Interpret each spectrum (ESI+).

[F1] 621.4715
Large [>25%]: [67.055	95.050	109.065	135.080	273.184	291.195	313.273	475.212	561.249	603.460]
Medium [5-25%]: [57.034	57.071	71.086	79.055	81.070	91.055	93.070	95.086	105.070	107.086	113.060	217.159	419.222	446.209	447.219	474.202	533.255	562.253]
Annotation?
The ion is C37H65O7+. Estimated probability 0.93. Energy setting: 27.5.
Peak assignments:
57.034 C3H5O+
57.071 C4H9+
67.055 C5H7+
71.086 C5H11+
79.055 C6H7+
81.070 C6H9+
91.055 C7H7+
93.070 C7H9+
95.050 C6H7O+
95.086 C7H11+
105.070 C8H9+
107.086 C8H11+
109.065 C7H9O+
113.060 C6H9O2+
135.080 C9H11O+
217.159 C15H21O+
291.195 C18H27O3+
313.273 C19H37O3+

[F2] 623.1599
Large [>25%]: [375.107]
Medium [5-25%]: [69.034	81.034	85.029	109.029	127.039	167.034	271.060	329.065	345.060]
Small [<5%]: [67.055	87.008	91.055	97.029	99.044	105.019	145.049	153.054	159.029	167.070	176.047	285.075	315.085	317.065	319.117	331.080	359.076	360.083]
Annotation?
Ion C28H31O16+, likely [M+H]+ of C28H30O16; structure open. Estimated probability 0.94. Energy setting: 27.5.
Peak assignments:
69.034 C4H5O+
81.034 C5H5O+
85.029 C4H5O2+
87.008 C3H3O3+
109.029 C6H5O2+
127.039 C6H7O3+
153.054 C8H9O3+
167.034 C8H7O4+
271.060 C15H11O5+
329.065 C17H13O7+
345.060 C17H13O8+
375.107 C19H19O8+

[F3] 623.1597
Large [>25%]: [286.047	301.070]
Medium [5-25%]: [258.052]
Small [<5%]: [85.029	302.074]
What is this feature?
The ion is C28H31O16+. Likely class: Flavonoids. Estimated probability 0.99. Energy setting: 27.5.
Peak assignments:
258.052 C14H10O5+•
286.047 C15H10O6+•
301.070 C16H13O6+

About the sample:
Study organism: Catalpa ovata
Mass spectrometer: Q Exactive
Dataset: Reference metabolome of Catalpa ovata, several tissues, redundant spectra removed
